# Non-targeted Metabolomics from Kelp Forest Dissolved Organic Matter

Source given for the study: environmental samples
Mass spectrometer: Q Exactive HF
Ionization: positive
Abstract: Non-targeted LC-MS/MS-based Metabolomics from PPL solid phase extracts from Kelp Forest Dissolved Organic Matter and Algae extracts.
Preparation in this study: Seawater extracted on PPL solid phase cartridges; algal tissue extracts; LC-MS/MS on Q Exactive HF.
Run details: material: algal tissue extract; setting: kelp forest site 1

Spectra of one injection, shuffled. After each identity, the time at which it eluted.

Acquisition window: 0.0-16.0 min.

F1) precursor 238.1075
103.0549 | 5 <C8H7+>
105.0704 | 3
107.0493 | 3
108.9942 | 2
119.0729 | 5
120.0807 | 5 <C8H10N+>
131.0492 | 4 <C9H7O+>
132.0809 | 40 <C9H10N+>
146.0602 | 3
146.0964 | 54 <C10H12N+ loss of C2H4O4>
158.0168 | 2
164.1074 | 3
172.9929 | 2
174.0914 | 6 <C11H12NO+ loss of CH2O2 + H2O>
178.0857 | 14
178.1010 | 2
192.1020 | 100 <C11H14NO2+ loss of CH2O2>
238.1068 | 7 <C12H16NO4+ precursor>
-> Ion C12H16NO4+, likely [M+H]+ of C12H15NO4; structure open. Likely class: Carboxylic acids and derivatives. Confidence 0.96. RT = 1.4 min.
Structure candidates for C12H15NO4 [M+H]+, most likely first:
- 1-carboxyethylphenylalanine, CC(NC(Cc1ccccc1)C(=O)O)C(=O)O (30%)
- not listed (70%)

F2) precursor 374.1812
55.0185 | 4 <C3H3O+>
60.0814 | 4 <C3H10N+>
73.0289 | 5 <C3H5O2+>
87.0446 | 61 <C4H7O2+>
95.0495 | 6 <C6H7O+>
99.0442 | 8 <C5H7O2+>
109.0289 | 4 <C6H5O2+>
111.0444 | 10 <C6H7O2+>
121.0649 | 7 <C8H9O+>
125.0598 | 4 <C7H9O2+>
127.0395 | 4 <C6H7O3+>
128.0705 | 13 <C6H10NO2+>
137.0600 | 13 <C8H9O2+>
139.0392 | 4 <C7H7O3+>
141.0548 | 7 <C7H9O3+>
146.1179 | 9 <C7H16NO2+>
153.0544 | 4 <C8H9O3+>
155.0699 | 4 <C8H11O3+>
165.0549 | 22 <C9H9O3+>
183.0656 | 14 <C9H11O4+>
186.1062 | 4
193.0497 | 4 <C10H9O4+>
211.0594 | 15
220.9968 | 5
229.0718 | 7 <C10H13O6+>
244.1548 | 6 <C12H22NO4+>
328.1760 | 21 <C16H26NO6+ loss of CH2O2>
374.1815 | 100 <C17H28NO8+ precursor>
-> The ion is C17H28NO8+. Confidence 0.99. RT = 0.8 min

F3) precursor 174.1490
58.0658 | 9 <C3H8N+>
59.0736 | 7
60.0815 | 36 <C3H10N+>
69.0706 | 6 <C5H9+>
73.0655 | 3 <C4H9O+>
114.0376 | 3
114.0556 | 1
115.0757 | 1
118.0654 | 1
132.0811 | 3
174.1488 | 100 <C9H20NO2+ precursor>
-> The ion is C9H20NO2+. Confidence 0.99. RT = 0.9 min.
Structure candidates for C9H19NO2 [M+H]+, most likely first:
- 3-methyl-2-(trimethylammonio)pentanoate, CCC(C)C(C(=O)[O-])[N+](C)(C)C (10%)
- [(1S)-1-carboxy-3-methylbutyl]-trimethylazanium, CC(C)CC(C(=O)[O-])[N+](C)(C)C (3%)
- not listed (87%)

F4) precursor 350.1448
74.0607 | 17 <C3H8NO+>
74.0970 | 6 <C4H12N+>
102.0554 | 100 <C4H8NO2+>
142.0500 | 12 <C6H8NO3+>
314.1236 | 12 <C14H20NO7+ loss of 2 H2O>
332.1355 | 4
-> The ion is C14H24NO9+. Confidence 0.97. RT = 0.9 min

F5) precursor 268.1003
56.0502 | 29 <C3H6N+>
61.0113 | 83 <C2H5S+>
74.0969 | 4
85.0287 | 3
87.0269 | 10 <C4H7S+>
89.0426 | 2
91.0547 | 2
104.0532 | 28 <C4H10NS+>
105.0371 | 4 <C4H9OS+>
107.0494 | 22 <C7H7O+>
119.0495 | 17 <C8H7O+>
121.0650 | 100 <C8H9O+>
123.0443 | 28 <C7H7O2+>
133.0319 | 60 <C5H9O2S+>
135.0680 | 99 <C8H9NO+•>
136.0758 | 30 <C8H10NO+>
137.0591 | 3
146.0602 | 26 <C9H8NO+>
147.0440 | 15 <C9H7O2+>
148.0757 | 38 <C9H10NO+>
157.0644 | 3
165.0548 | 26 <C9H9O3+>
174.0914 | 45 <C11H12NO+ loss of C2H6O2S>
194.0812 | 12 <C10H12NO3+ loss of C3H6S>
218.2546 | 4
220.0968 | 37 <C12H14NO3+ loss of CH4S>
222.0946 | 20 <C12H16NOS+ loss of CH2O2>
268.0999 | 35 <C13H18NO3S+ precursor>
-> The ion is C13H18NO3S+. Confidence 0.99. RT = 1.7 min

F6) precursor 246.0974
77.9327 | 4
98.0607 | 6 <C5H8NO+>
124.0401 | 8 <C6H6NO2+>
128.0708 | 9 <C6H10NO2+>
138.0557 | 8 <C7H8NO2+>
140.0709 | 32 <C7H10NO2+>
142.0498 | 28 <C6H8NO3+>
154.0866 | 6 <C8H12NO2+ loss of C2H4O4>
184.0606 | 61 <C8H10NO4+ loss of C2H6O2>
186.0764 | 25 <C8H12NO4+ loss of C2H4O2>
200.0923 | 37 <C9H14NO4+ loss of CH2O2>
202.0712 | 100 <C8H12NO5+ loss of C2H4O>
222.9732 | 5
228.1243 | 5
240.9813 | 4
246.0974 | 79 <C10H16NO6+ precursor>
-> Ion C10H16NO6+, likely [M+H]+ of C10H15NO6; structure open. Confidence 0.75. RT = 0.9 min.
Structure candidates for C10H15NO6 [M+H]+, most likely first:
- O=C(O)CCC(C(=O)O)N1CCCC1C(=O)O (17%)
- CC(O)C(NC(=O)CC=CCC(=O)O)C(=O)O (in silico) (11%)
- not listed (72%)

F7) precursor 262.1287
74.0400 | 3
84.0813 | 48 <C5H10N+>
87.0445 | 7 <C4H7O2+>
88.0399 | 20 <C3H6NO2+>
98.0966 | 14 <C6H12N+>
102.0918 | 11 <C5H12NO+>
130.0866 | 20 <C6H12NO2+>
144.0032 | 3
144.1022 | 16 <C7H14NO2+>
216.1233 | 100 <C10H18NO4+ loss of CH2O2>
251.8589 | 3
-> Ion C11H20NO6+, likely [M+H]+ of C11H19NO6; structure open. Likely class: Carboxylic acids and derivatives. Confidence 0.98. RT = 1.3 min

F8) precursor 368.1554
57.0707 | 4 <C4H9+>
74.0604 | 8 <C3H8NO+>
74.0970 | 41 <C4H12N+>
80.0649 | 5
102.0554 | 100 <C4H8NO2+>
104.1074 | 15 <C5H14NO+>
131.0493 | 5 <C9H7O+>
138.0222 | 10
152.0376 | 6
218.1571 | 17
223.0603 | 6 <C11H11O5+>
233.0418 | 5
246.9828 | 5
251.0558 | 11 <C12H11O6+>
265.0706 | 13 <C13H13O6+>
268.0849 | 5
283.0814 | 11 <C13H15O7+ loss of CH11NO3>
303.3161 | 6
320.7417 | 5
337.7265 | 5
-> The ion is C14H26NO10+. This ion alone may not settle the call. Confidence 0.91. RT = 0.9 min

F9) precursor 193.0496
55.0185 | 3
79.0548 | 14 <C6H7+>
81.0341 | 4 <C5H5O+>
81.0704 | 6
91.0549 | 5 <C7H7+>
95.0498 | 6 <C6H7O+ loss of C4H2O3>
105.0702 | 2
107.0493 | 5 <C7H7O+ loss of C3H2O3>
109.0654 | 3
119.0496 | 3
122.0783 | 3
123.0450 | 4
133.1019 | 3
135.0441 | 100 <C8H7O2+ loss of C2H2O2>
137.0597 | 5 <C8H9O2+ loss of C2O2>
139.0398 | 7 <C7H7O3+ loss of C3H2O>
141.9790 | 4
147.0446 | 4 <C9H7O2+ loss of CH2O2>
151.0383 | 3
162.8977 | 2
165.0542 | 9 <C9H9O3+ loss of CO>
169.9743 | 3
193.0499 | 11 <C10H9O4+ precursor>
-> The ion is C10H9O4+. Confidence 1.00. RT = 1.6 min

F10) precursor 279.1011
55.0699 | 5
56.0502 | 28 <C3H6N+>
61.0114 | 7 <C2H5S+>
84.0449 | 72 <C4H6NO+>
95.0219 | 4
102.0553 | 8 <C4H8NO2+ (piece *CCC(N)C(=O)O)>
104.0532 | 100 <C4H10NS+>
122.0605 | 5 <C7H8NO+>
130.0496 | 25 <C5H8NO3+ (piece *C(=O)CCC(N)C(=O)O)>
133.0318 | 84 <C5H9O2S+ (piece *C(CCSC)C(=O)O)>
150.0585 | 72 <C5H12NO2S+ (piece *NC(CCSC)C(=O)O)>
168.0656 | 14 <C8H10NO3+>
170.0632 | 4 <C8H12NOS+>
216.0685 | 10
-> [M+H]+, C10H18N2O5S, CSCCC(NC(=O)CCC(N)C(=O)O)C(=O)O, gamma-Glutamylmethionine [level 2]. RT = 1.2 min

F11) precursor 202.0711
84.0449 | 16 <C4H6NO+>
96.0444 | 5 <C5H6NO+>
114.0553 | 50 <C5H8NO2+ loss of C3H4O3>
142.0498 | 100 <C6H8NO3+ loss of C2H4O2>
156.0655 | 7 <C7H10NO3+ loss of CH2O2>
170.0454 | 7 <C7H8NO4+ loss of CH4O>
193.9646 | 5
196.9405 | 5
-> Ion C8H12NO5+, likely [M+H]+ of C8H11NO5; structure open. Confidence 0.73. RT = 1.3 min

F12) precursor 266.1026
56.0502 | 4
89.9053 | 3
107.0494 | 14 <C7H7O+>
119.0495 | 15 <C8H7O+>
123.0443 | 37 <C7H7O2+>
135.0679 | 66 <C8H9NO+•>
146.0592 | 4
147.0439 | 21 <C9H7O2+>
148.0757 | 9 <C9H10NO+>
165.0546 | 33 <C9H9O3+>
174.0914 | 12 <C11H12NO+ loss of C2H4O4>
192.1013 | 3
196.0397 | 3
197.7709 | 3
202.0866 | 3
203.1407 | 3
220.0969 | 100 <C12H14NO3+ loss of CH2O2>
253.8386 | 3
266.1016 | 9 <C13H16NO5+ precursor>
-> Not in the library, but it fragments like a known compound (O=C(O)CNC(Cc1ccc(O)cc1)C(=O)O) offset by +26.0157 = +C2H2. Ion C13H16NO5+, neutral C13H15NO5. Likely change: C2H2 more (two carbons and a double bond). The link is tentative. RT = 1.0 min

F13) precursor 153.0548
55.0186 | 2 <C3H3O+ loss of C5H6O2>
69.0342 | 2 <C4H5O+ loss of C4H4O2>
69.0704 | 2 <C5H9+ loss of C3O3>
70.9426 | 2
70.9588 | 2
71.0697 | 2
79.0549 | 13 <C6H7+ loss of C2H2O3>
81.0341 | 2 <C5H5O+ loss of C3H4O2>
81.0707 | 2 <C6H9+ loss of C2O3>
83.0497 | 2 <C5H7O+ loss of C3H2O2>
88.9527 | 2
93.0703 | 4
95.0498 | 2 <C6H7O+ loss of C2H2O2>
97.0289 | 3 <C5H5O2+ loss of C3H4O>
97.0652 | 7 <C6H9O+ loss of C2O2>
107.0493 | 8 <C7H7O+ loss of CH2O2>
107.0857 | 5
110.0370 | 8 <C6H6O2+•>
111.0445 | 7 <C6H7O2+ loss of C2H2O>
125.0240 | 2 <C6H5O3+ loss of C2H4>
125.0598 | 14 <C7H9O2+ loss of CO>
128.1334 | 2
129.9859 | 7
130.0172 | 3
135.0441 | 5 <C8H7O2+ loss of H2O>
135.0804 | 3
138.0313 | 26 <C7H6O3+•>
153.0547 | 100 <C8H9O3+ precursor>
-> The ion is C8H9O3+. Confidence 1.00. RT = 1.5 min

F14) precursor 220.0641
56.0501 | 7 <C3H6N+>
88.0221 | 10 <C3H6NS+>
114.0375 | 52 <C5H8NS+>
135.0683 | 2
142.0317 | 3
142.0501 | 2
146.0634 | 6 <C6H12NOS+ loss of C2H2O3>
160.0428 | 66 <C6H10NO2S+ loss of C2H4O2>
174.0585 | 100 <C7H12NO2S+ loss of CH2O2>
191.9720 | 2
220.0635 | 23 <C8H14NO4S+ precursor>
-> Ion C8H14NO4S+, likely [M+H]+ of C8H13NO4S; structure open. Confidence 0.97. RT = 0.9 min.
Structure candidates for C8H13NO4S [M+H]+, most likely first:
- COC(=O)C(C)N1CSCC1C(=O)O (in silico) (16%)
- not listed (84%)

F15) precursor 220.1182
51.9124 | 4
57.0706 | 4 <C4H9+>
59.0499 | 6 <C3H7O+>
67.0551 | 3 <C5H7+>
72.0449 | 14 <C3H6NO+>
72.9375 | 3
85.0653 | 11 <C5H9O+>
90.0555 | 100 <C3H8NO2+>
95.0494 | 6 <C6H7O+>
98.0242 | 18 <C4H4NO2+>
103.0756 | 13 <C5H11O2+ (piece *C(O)C(C)(C)CO)>
110.0605 | 4
114.9613 | 3
116.0343 | 15 <C4H6NO3+ (piece *C(=O)NCCC(=O)O)>
124.0756 | 14 <C7H10NO+ loss of C2H8O4>
142.0864 | 9 <C7H12NO2+ loss of C2H6O3>
168.9427 | 4
184.0965 | 22 <C9H14NO3+ loss of 2 H2O>
192.0331 | 7
196.9391 | 15
202.1070 | 28
206.0041 | 3
214.9512 | 4
220.1168 | 22 <C9H18NO5+ precursor>
-> [M+H]+ of pantothenic acid (C9H17NO5); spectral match. CC(C)(CO)C(O)C(=O)NCCC(=O)O. RT = 1.3 min

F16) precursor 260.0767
68.0501 | 5 <C4H6N+>
84.0449 | 16 <C4H6NO+>
114.0553 | 46 <C5H8NO2+>
130.0502 | 2
142.0500 | 100 <C6H8NO3+>
170.0448 | 7 <C7H8NO4+ loss of C3H6O3>
219.0840 | 5
-> Ion C10H14NO7+, likely [M+H]+ of C10H13NO7; structure open. Confidence 0.82. RT = 1.4 min

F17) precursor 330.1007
56.0502 | 7 <C3H6N+>
61.0113 | 3
74.0242 | 3
104.0532 | 5 <C4H10NS+>
105.0371 | 3
107.0495 | 47 <C7H7O+>
114.0552 | 4
119.0495 | 6 <C8H7O+>
121.0321 | 2
121.0652 | 3
123.0443 | 15 <C7H7O2+>
131.0163 | 3
135.0680 | 23 <C8H9NO+•>
136.0757 | 3
146.0601 | 51 <C9H8NO+>
147.0441 | 9 <C9H7O2+>
148.0757 | 7 <C9H10NO+>
149.0268 | 60 <C5H9O3S+>
164.0706 | 9 <C9H10NO2+>
165.0547 | 30 <C9H9O3+>
174.0914 | 22 <C11H12NO+>
176.1069 | 6 <C11H14NO+>
192.0655 | 79 <C10H10NO3+>
220.0969 | 100 <C12H14NO3+>
238.0710 | 18 <C11H12NO5+ loss of C3H8OS>
266.1033 | 14 <C13H16NO5+ loss of CH4OS>
284.0949 | 36
330.0997 | 5 <C14H20NO6S+ precursor>
-> Ion C14H20NO6S+, likely [M+H]+ of C14H19NO6S; structure open. Confidence 0.99. RT = 1.0 min.
Structure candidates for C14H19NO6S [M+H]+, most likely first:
- C[S+]([O-])CCC(NC(Cc1ccc(O)cc1)C(=O)O)C(=O)O (in silico) (22%)
- not listed (78%)

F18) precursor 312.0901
61.0113 | 5 <C2H5S+>
74.0970 | 12 <C4H12N+>
84.0450 | 2
86.0239 | 2
107.0495 | 86 <C7H7O+>
114.0553 | 5 <C5H8NO2+>
119.0491 | 6 <C8H7O+>
120.0117 | 3
123.0445 | 11 <C7H7O2+>
132.0290 | 10 <C4H6NO4+>
142.0499 | 3
146.0602 | 5 <C9H8NO+>
147.0441 | 8 <C9H7O2+>
148.0426 | 12 <C5H10NO2S+>
148.0752 | 4 <C9H10NO+>
160.0600 | 5 <C6H10NO4+>
165.0548 | 19 <C9H9O3+>
190.0170 | 42 <C6H8NO4S+>
211.9250 | 2
238.0520 | 6
248.0908 | 2
252.0683 | 3
266.1025 | 2
303.3317 | 2
312.0897 | 100 <C14H18NO5S+ precursor>
-> The ion is C14H18NO5S+. This ion alone may not settle the call. Confidence 0.97. RT = 1.2 min

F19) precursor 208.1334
55.0187 | 1
58.0659 | 3 <C3H8N+>
59.0736 | 3
60.0815 | 21 <C3H10N+>
79.0548 | 3 <C6H7+>
103.0546 | 25 <C8H7+>
105.0700 | 1
107.0495 | 22 <C7H7O+>
131.0493 | 51 <C9H7O+ loss of C3H11NO>
149.0594 | 16 <C9H9O2+ loss of C3H9N>
153.9985 | 1
174.9850 | 3
184.9694 | 8
184.9859 | 1
203.9381 | 3
208.1332 | 100 <C12H18NO2+ precursor>
-> The ion is C12H18NO2+. Confidence 1.00. RT = 1.5 min

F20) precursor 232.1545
60.0814 | 8 <C3H10N+>
71.0497 | 2 <C4H7O+>
85.0289 | 100 <C4H5O2+>
102.0552 | 3
173.0809 | 12 <C8H13O4+ loss of C3H9N>
174.1281 | 2
232.1542 | 20 <C11H22NO4+ precursor>
-> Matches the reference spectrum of CAR 4:0: C11H22NO4, ion [M]+. The spectrum gives chain length, not branching or attachment site. RT = 1.1 min
